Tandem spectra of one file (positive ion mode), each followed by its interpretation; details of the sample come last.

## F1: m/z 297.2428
67.055;8 C5H7+ | 69.070;21 C5H9+ | 81.070;14 C6H9+ | 83.086;11 C6H11+ | 95.086;37 C7H11+ | 107.086;16 C8H11+ (loss of C10H22O3) | 109.101;100 C8H13+ (loss of C10H20O3) | 111.081;13 C7H11O+ (loss of C11H22O2) | 111.117;13 C8H15+ (loss of C10H18O3) | 113.060;10 C6H9O2+ (loss of C12H24O) | 121.102;22 C9H13+ (loss of C9H20O3) | 123.117;30 C9H15+ (loss of C9H18O3) | 125.096;9 C8H13O+ (loss of C10H20O2) | 133.102;10 C10H13+ (loss of C8H20O3) | 135.117;17 C10H15+ (loss of C8H18O3) | 137.097;50 C9H13O+ (loss of C9H20O2) | 137.133;16 C10H17+ (loss of C8H16O3) | 139.112;27 C9H15O+ (loss of C9H18O2) | 149.133;52 C11H17+ (loss of C7H16O3) | 151.112;13 C10H15O+ (loss of C8H18O2) | 151.149;16 C11H19+ (loss of C7H14O3) | 173.133;13 | 203.180;18 C15H23+ (loss of C3H10O3) | 223.095;7 | 233.227;16 C17H29+ (loss of CH2O2 + H2O) | 243.211;14 C18H27+ (loss of 3 H2O) | 261.221;8 C18H29O+ (loss of 2 H2O) | 279.232;42 C18H31O2+ (loss of H2O)
Result: Composition C18H33O3+; not identified further. tR 5.7 min.

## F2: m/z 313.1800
95.086;8 C7H11+ | 105.033;7 C7H5O+ | 109.102;28 C8H13+ | 135.081;44 C9H11O+ (loss of C11H14O2) | 137.096;10 C9H13O+ (loss of C11H12O2) | 149.060;68 C9H9O2+ (loss of C11H16O) | 149.133;14 C11H17+ (loss of C9H8O3) | 163.076;46 C10H11O2+ (loss of C10H14O) | 164.079;10 | 211.112;16 C15H15O+ (loss of C5H10O2) | 213.091;13 C14H13O2+ (loss of C6H12O) | 225.128;30 C16H17O+ (loss of C4H8O2) | 226.132;14 | 229.086;9 C14H13O3+ (loss of C6H12) | 233.227;12 | 235.113;16 C17H15O+ (loss of C3H10O2) | 238.100;23 C16H14O2+• | 243.138;35 C16H19O2+ (loss of C4H6O) | 244.142;15 | 253.123;100 C17H17O2+ (loss of C3H8O) | 254.126;46 | 261.222;8 | 271.133;54 C17H19O3+ (loss of C3H6) | 272.137;22 | 279.232;35 | 285.185;28 C19H25O2+ (loss of CO) | 286.189;15 | 313.180;20 precursor
Result: Ion C20H25O3+, likely [M+H]+ of C20H24O3; structure open. tR 5.7 min.

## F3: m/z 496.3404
60.081;3 | 86.097;13 C5H12N+ | 104.107;71 C5H14NO+ | 125.000;4 | 184.074;100 C5H15NO4P+ | 313.274;3
Result: lysophosphatidylcholine; LPC 16:0; C24H50NO7P; [M+H]+. tR 5.7 min.

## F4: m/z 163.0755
105.034;100 C7H5O+ (loss of C3H6O) | 106.037;14 | 163.076;29 precursor
Result: Composition C10H11O2+; not identified further. May be an in-source fragment. tR 6.0 min.

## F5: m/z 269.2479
55.055;14 C4H7+ | 57.034;17 C3H5O+ | 57.070;14 C4H9+ | 69.070;100 C5H9+ | 81.070;21 C6H9+ (loss of C11H24O2) | 83.086;29 C6H11+ (loss of C11H22O2) | 85.065;12 C5H9O+ (loss of C12H24O) | 95.086;51 C7H11+ (loss of C10H22O2) | 97.101;26 C7H13+ (loss of C10H20O2) | 99.080;10 C6H11O+ (loss of C11H22O) | 107.086;15 C8H11+ (loss of C9H22O2) | 109.102;98 C8H13+ (loss of C9H20O2) | 111.117;27 C8H15+ (loss of C9H18O2) | 121.101;30 C9H13+ (loss of C8H20O2) | 123.081;7 | 123.117;73 C9H15+ (loss of C8H18O2) | 127.112;37 C8H15O+ (loss of C9H18O) | 135.117;21 C10H15+ (loss of C7H18O2) | 137.133;31 C10H17+ (loss of C7H16O2) | 149.133;50 | 151.148;18 C11H19+ (loss of C6H14O2) | 163.148;22 | 165.164;16 C12H21+ (loss of C5H12O2) | 167.144;9 C11H19O+ (loss of C6H14O) | 177.164;12 | 191.180;27 C14H23+ (loss of C3H10O2) | 195.101;6 | 233.226;10 C17H29+ (loss of 2 H2O)
Result: Composition C17H33O2+; not identified further. tR 6.1 min.

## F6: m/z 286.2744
55.055;15 C4H7+ | 57.034;14 C3H5O+ | 57.070;21 C4H9+ | 69.070;87 C5H9+ | 81.070;14 C6H9+ | 83.086;37 C6H11+ | 95.086;45 C7H11+ (loss of C10H25NO2) | 97.101;16 C7H13+ (loss of C10H23NO2) | 99.081;16 C6H11O+ (loss of C11H25NO) | 107.086;16 C8H11+ (loss of C9H25NO2) | 109.102;100 C8H13+ (loss of C9H23NO2) | 111.117;46 C8H15+ (loss of C9H21NO2) | 121.101;24 C9H13+ (loss of C8H23NO2) | 123.081;13 | 123.117;94 C9H15+ (loss of C8H21NO2) | 127.112;52 C8H15O+ (loss of C9H21NO) | 135.117;30 C10H15+ (loss of C7H21NO2) | 137.133;39 C10H17+ (loss of C7H19NO2) | 149.133;59 C11H17+ (loss of C6H19NO2) | 151.148;38 C11H19+ (loss of C6H17NO2) | 163.148;43 | 165.165;30 | 167.108;10 | 167.143;16 | 177.165;14 | 191.179;39 C14H23+ (loss of C3H13NO2) | 233.226;42 C17H29+ (loss of 2 H2O + NH3) | 269.248;28 C17H33O2+ (loss of NH3)
Result: Composition C17H36NO2+; not identified further. tR 6.2 min.

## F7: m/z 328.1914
67.055;3 | 70.065;2 | 81.070;9 C6H9+ | 82.979;3 | 94.066;3 | 107.967;9 | 122.097;100 C8H12N+ | 123.042;5 | 123.080;5 | 137.058;5 | 183.065;3 | 233.889;3 | 240.139;7 C16H18NO+ (loss of C4H8O2) | 254.156;4 | 255.121;5 | 265.158;4 | 282.186;45 C19H24NO+ (loss of CH2O2) | 310.181;28 C20H24NO2+ (loss of H2O) | 328.193;44 precursor
Result: Composition C20H26NO3+; not identified further. tR 6.3 min.

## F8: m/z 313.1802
57.070;11 C4H9+ | 105.070;17 C8H9+ | 119.086;7 C9H11+ (loss of C11H14O3) | 121.065;27 C8H9O+ (loss of C12H16O2) | 122.069;5 | 135.081;23 C9H11O+ (loss of C11H14O2) | 136.084;5 | 137.097;15 C9H13O+ (loss of C11H12O2) | 147.081;16 C10H11O+ (loss of C10H14O2) | 149.061;9 C9H9O2+ (loss of C11H16O) | 149.096;100 C10H13O+ (loss of C10H12O2) | 150.100;21 | 159.081;18 C11H11O+ (loss of C9H14O2) | 160.086;5 | 163.076;18 C10H11O2+ (loss of C10H14O) | 164.084;11 C10H12O2+• | 165.091;14 C10H13O2+ (loss of C10H12O) | 187.112;5 C13H15O+ (loss of C7H10O2) | 197.060;61 C13H9O2+ (loss of C7H16O) | 198.064;18 | 211.076;14 C14H11O2+ (loss of C6H14O) | 212.079;5 | 215.071;64 C13H11O3+ (loss of C7H14) | 216.074;18 | 229.086;7 C14H13O3+ (loss of C6H12) | 253.123;9 C17H17O2+ (loss of C3H8O) | 254.127;5 | 271.132;8
Result: Ion C20H25O3+, likely [M+H]+ of C20H24O3; structure open. tR 6.7 min.

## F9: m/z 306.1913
52.042;5 | 71.086;6 C5H11+ | 89.060;75 C4H9O2+ | 90.977;14 | 95.086;9 C7H11+ | 97.065;18 C6H9O+ | 101.060;8 C5H9O2+ | 107.071;100 C4H11O3+ (loss of C10H17NO3) | 107.967;11 | 111.081;7 C7H11O+ (loss of C7H17NO5) | 113.060;25 C6H9O2+ (loss of C8H19NO4) | 115.075;9 C6H11O2+ (loss of C8H17NO4) | 123.080;10 | 258.829;6
Result: Composition C14H28NO6+; not identified further. tR 6.8 min.

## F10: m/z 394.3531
57.070;6 C4H9+ | 71.086;7 C5H11+ | 85.101;4 | 89.060;100 | 90.063;2 | 97.065;2 | 99.044;2 | 107.070;10 C4H11O3+ | 123.081;3 | 133.086;58 | 134.089;2 | 149.023;2 | 151.097;6 C6H15O4+ | 177.113;9 | 192.857;2 | 195.123;47 C8H19O5+ (loss of C13H29N)
Result: Ion C21H48NO5+, likely [M+NH4]+ of C21H44O5; structure open. Likely class: Organooxygen compounds. tR 6.8 min.
Ranked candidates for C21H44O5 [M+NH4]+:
2-[2-[2-(2-tridecoxyethoxy)ethoxy]ethoxy]ethanol, CCCCCCCCCCCCCOCCOCCOCCOCCO 13%
2-[2-[2-(2-tridecan-7-yloxyethoxy)ethoxy]ethoxy]ethanol, CCCCCCC(CCCCCC)OCCOCCOCCOCCO 6%
CCCCCCCCCCCC(C)OCCOCCOCCOCCO (in silico) 4%
other 77%

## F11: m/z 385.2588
57.070;2 | 81.070;5 C6H9+ | 107.967;4 | 109.065;71 C7H9O+ | 135.045;3 | 137.060;15 C8H9O2+ | 153.055;11 C8H9O3+ | 155.070;3 | 171.066;5 C8H11O4+ | 181.050;100 C9H9O4+ | 182.054;5 | 199.061;4 C9H11O5+ (loss of C12H26O) | 237.110;2
Result: Ion C21H37O6+, likely [M+H]+ of C21H36O6; structure open. tR 7.0 min.
Ranked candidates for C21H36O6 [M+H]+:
tributyl cyclohexane-1,2,3-tricarboxylate, CCCCOC(=O)C1CCCC(C(=O)OCCCC)C1C(=O)OCCCC 22%
tributyl cyclohexane-1,2,4-tricarboxylate, CCCCOC(=O)C1CCC(C(=O)OCCCC)C(C(=O)OCCCC)C1 15%
tris(2-methylpropyl) cyclohexane-1,2,3-tricarboxylate, CC(C)COC(=O)C1CCCC(C(=O)OCC(C)C)C1C(=O)OCC(C)C 9%
tributyl cyclohexane-1,3,5-tricarboxylate, CCCCOC(=O)C1CC(C(=O)OCCCC)CC(C(=O)OCCCC)C1 6%
tris(2-methylpropyl) cyclohexane-1,2,4-tricarboxylate, CC(C)COC(=O)C1CCC(C(=O)OCC(C)C)C(C(=O)OCC(C)C)C1 6%
other 42%

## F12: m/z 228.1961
55.055;17 C4H7+ (loss of C9H19NO2) | 67.055;29 C5H7+ (loss of C8H19NO2) | 69.070;25 C5H9+ (loss of C8H17NO2) | 71.049;8 C4H7O+ (loss of C9H19NO) | 81.070;46 C6H9+ (loss of C7H17NO2) | 83.086;59 C6H11+ (loss of C7H15NO2) | 91.054;7 C7H7+ (loss of C6H19NO2) | 93.070;13 C7H9+ (loss of C6H17NO2) | 95.086;100 C7H11+ (loss of C6H15NO2) | 97.065;10 C6H9O+ (loss of C7H17NO) | 97.101;20 C7H13+ (loss of C6H13NO2) | 105.070;8 C8H9+ (loss of C5H17NO2) | 107.086;12 C8H11+ (loss of C5H15NO2) | 109.065;7 C7H9O+ (loss of C6H17NO) | 109.101;83 C8H13+ (loss of C5H13NO2) | 111.081;18 C7H11O+ (loss of C6H15NO) | 119.086;26 C9H11+ (loss of C4H15NO2) | 121.102;6 C9H13+ (loss of C4H13NO2) | 123.117;9 C9H15+ (loss of C4H11NO2) | 125.096;7 C8H13O+ (loss of C5H13NO) | 133.101;20 C10H13+ (loss of C3H13NO2) | 135.117;9 C10H15+ (loss of C3H11NO2) | 147.117;13 C11H15+ (loss of C2H11NO2) | 148.110;6 | 149.134;11 C11H17+ (loss of C2H9NO2) | 151.112;10 C10H15O+ (loss of C3H11NO) | 175.149;78 C13H19+ (loss of 2 H2O + NH3) | 193.159;13 C13H21O+ (loss of H2O + NH3)
Result: Composition C13H26NO2+; not identified further. Likely class: Fatty Acyls. tR 7.5 min.

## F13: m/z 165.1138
59.061;16 C2H7N2+ (loss of C6H6N2) | 80.948;6 | 83.024;21 | 83.056;5 | 83.061;26 C4H7N2+ (loss of C4H6N2) | 97.076;4 | 107.061;9 C6H7N2+ (loss of C2H6N2) | 122.072;9 C6H8N3+ (loss of C2H5N) | 123.081;5 | 123.092;9 | 124.051;8 | 124.087;100 C6H10N3+ (loss of C2H3N) | 125.072;8 | 125.082;7 C5H9N4+ (loss of C3H4) | 148.087;20 C8H10N3+ (loss of NH3) | 163.194;4 | 165.114;45 precursor
Result: Composition C8H13N4+; not identified further. tR 7.7 min.

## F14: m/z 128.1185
59.061;21 C2H7N2+ (loss of C4H7N) | 60.045;10 | 70.066;54 C4H8N+ (loss of C2H6N2) | 83.061;7 C4H7N2+ (loss of C2H7N) | 84.081;2 | 85.076;37 C4H9N2+ (loss of C2H5N) | 111.092;100 C6H11N2+ (loss of NH3) | 112.096;3 | 128.119;15 precursor
Result: Composition C6H14N3+; not identified further. tR 7.8 min.
Ranked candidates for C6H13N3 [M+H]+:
2-(2-methyl-4,5-dihydroimidazol-1-yl)ethanamine, CC1=NCCN1CCN 10%
other 90%

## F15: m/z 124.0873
57.025;9 | 58.066;18 C3H8N+ (loss of C3H2N2) | 59.061;100 C2H7N2+ (loss of C4H3N) | 64.995;9 | 68.050;94 C4H6N+ (loss of C2H4N2) | 70.065;37 C4H8N+ (loss of C2H2N2) | 71.013;9 | 81.045;14 C4H5N2+ (loss of C2H5N) | 82.065;23 C5H8N+ (loss of CH2N2) | 83.061;24 C4H7N2+ (loss of C2H3N) | 84.045;44 | 84.056;9 C3H6N3+ (loss of C3H4) | 84.064;12 | 84.081;21 C5H10N+ (loss of CN2) | 85.048;10 | 85.076;41 C4H9N2+ (loss of C2HN) | 86.084;14 | 109.077;69 | 111.047;10
Result: Composition C6H10N3+; not identified further. tR 7.9 min.

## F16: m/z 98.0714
54.034;25 C3H4N+ (loss of CH4N2) | 56.050;3 | 57.045;38 C2H5N2+ (loss of C2H3N) | 71.061;5 C3H7N2+ (loss of HCN) | 81.045;100 C4H5N2+ (loss of NH3) | 82.048;7 | 82.065;4 | 98.071;100 precursor
Result: Composition C4H8N3+; not identified further. tR 8.0 min.

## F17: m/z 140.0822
56.050;7 C3H6N+ (loss of C3H4N2O) | 57.045;7 C2H5N2+ (loss of C4H5NO) | 58.029;26 C2H4NO+ (loss of C4H6N2) | 58.066;4 C3H8N+ (loss of C3H2N2O) | 59.061;4 C2H7N2+ (loss of C4H3NO) | 70.065;4 | 71.061;6 C3H7N2+ (loss of C3H3NO) | 72.081;3 | 74.097;7 | 81.045;9 C4H5N2+ (loss of C2H5NO) | 82.065;5 C5H8N+ (loss of CH2N2O) | 95.060;12 C5H7N2+ (loss of CH3NO) | 96.081;3 | 97.065;3 | 97.076;11 C5H9N2+ (loss of HNCO) | 98.048;7 | 98.071;100 C4H8N3+ (loss of C2H2O) | 98.097;8 | 99.056;18 C4H7N2O+ (loss of C2H3N) | 99.092;8 | 111.092;3 | 112.087;4 | 116.972;8 | 121.040;4 | 122.072;46 C6H8N3+ (loss of H2O) | 123.074;3 | 123.092;7 | 140.082;38 precursor
Result: Composition C6H10N3O+; not identified further. tR 8.0 min.

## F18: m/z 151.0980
58.066;7 C3H8N+ (loss of C4H3N3) | 59.073;5 | 67.029;6 C3H3N2+ (loss of C4H8N2) | 68.050;7 C4H6N+ (loss of C3H5N3) | 69.045;16 C3H5N2+ (loss of C4H6N2) | 83.061;9 C4H7N2+ (loss of C3H4N2) | 89.060;16 | 93.045;6 C5H5N2+ (loss of C2H6N2) | 109.076;14 C6H9N2+ (loss of CH2N2) | 110.071;52 C5H8N3+ (loss of C2H3N) | 110.084;7 | 111.079;59 | 124.077;8 | 124.087;14 C6H10N3+ (loss of HCN) | 134.072;17 C7H8N3+ (loss of NH3) | 151.098;100 precursor
Result: Composition C7H11N4+; not identified further. tR 8.0 min.

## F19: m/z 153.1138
56.050;3 | 58.066;4 | 59.061;5 C2H7N2+ (loss of C5H6N2) | 59.073;3 | 68.050;6 C4H6N+ (loss of C3H7N3) | 69.045;4 C3H5N2+ (loss of C4H8N2) | 70.040;5 | 70.066;20 C4H8N+ (loss of C3H5N3) | 71.061;12 C3H7N2+ (loss of C4H6N2) | 83.061;2 | 85.040;6 | 85.076;14 C4H9N2+ (loss of C3H4N2) | 93.070;3 | 95.061;12 C5H7N2+ (loss of C2H6N2) | 97.076;3 | 109.076;8 C6H9N2+ (loss of CH4N2) | 110.072;33 C5H8N3+ (loss of C2H5N) | 111.067;10 C4H7N4+ (loss of C3H6) | 111.080;14 | 111.092;35 C6H11N2+ (loss of CH2N2) | 112.051;20 | 112.087;100 C5H10N3+ (loss of C2H3N) | 124.076;4 | 136.087;26 C7H10N3+ (loss of NH3) | 153.114;62 precursor
Result: Composition C7H13N4+; not identified further. tR 8.2 min.

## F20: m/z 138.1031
55.030;9 C2H3N2+ (loss of C5H9N) | 55.042;7 | 56.050;48 C3H6N+ (loss of C4H6N2) | 57.045;3 C2H5N2+ (loss of C5H7N) | 68.050;5 C4H6N+ (loss of C3H6N2) | 69.045;3 C3H5N2+ (loss of C4H7N) | 70.065;4 C4H8N+ (loss of C3H4N2) | 79.029;3 C4H3N2+ (loss of C3H9N) | 80.050;6 C5H6N+ (loss of C2H6N2) | 81.045;5 C4H5N2+ (loss of C3H7N) | 82.065;4 C5H8N+ (loss of C2H4N2) | 83.060;8 C4H7N2+ (loss of C3H5N) | 86.054;2 | 95.060;13 C5H7N2+ (loss of C2H5N) | 96.056;24 C4H6N3+ (loss of C3H6) | 96.062;3 | 97.076;22 C5H9N2+ (loss of C2H3N) | 98.048;10 | 98.072;24 C4H8N3+ (loss of C3H4) | 103.125;3 | 110.071;4 C5H8N3+ (loss of C2H4) | 111.055;5 | 111.092;4 C6H11N2+ (loss of HCN) | 120.057;3 | 121.040;5 | 121.077;21 C7H9N2+ (loss of NH3) | 122.072;9 C6H8N3+ (loss of CH4) | 138.103;100 precursor
Result: Composition C7H12N3+; not identified further. tR 8.2 min.

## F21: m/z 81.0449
54.034;100 C3H4N+ (loss of HCN) | 81.045;56 precursor
Result: Composition C4H5N2+; not identified further. May be an in-source fragment. tR 8.2 min.

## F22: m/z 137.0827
56.050;40 C3H6N+ (loss of C3H3N3) | 57.021;4 | 57.045;8 C2H5N2+ (loss of C4H4N2) | 58.029;17 | 58.066;3 | 69.045;3 | 70.065;4 C4H8N+ (loss of C2HN3) | 71.061;6 C3H7N2+ (loss of C3H2N2) | 80.050;4 | 81.045;15 C4H5N2+ (loss of C2H4N2) | 83.060;3 | 94.065;3 | 95.061;14 C5H7N2+ (loss of CH2N2) | 96.056;6 C4H6N3+ (loss of C2H3N) | 96.081;5 | 97.065;3 | 97.076;19 C5H9N2+ (loss of CN2) | 98.048;28 | 98.072;100 C4H8N3+ (loss of C2HN) | 99.056;7 | 111.056;3 | 111.092;7 | 116.972;4 | 121.040;14 | 121.076;12 | 121.101;3 | 122.072;51 | 122.096;3
Result: Composition C6H9N4+; not identified further. tR 8.3 min.

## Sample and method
Source: Homo sapiens
Acquired on: Q Exactive
Preparation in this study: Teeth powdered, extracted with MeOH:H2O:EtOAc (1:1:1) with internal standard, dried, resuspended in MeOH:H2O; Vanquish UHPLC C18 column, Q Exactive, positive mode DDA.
Material: tooth crown (enamel and dentin)
Treatment: peroxymonosulfate bleaching
Method: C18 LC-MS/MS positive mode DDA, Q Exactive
Title: phase 3 300 human teeth samples
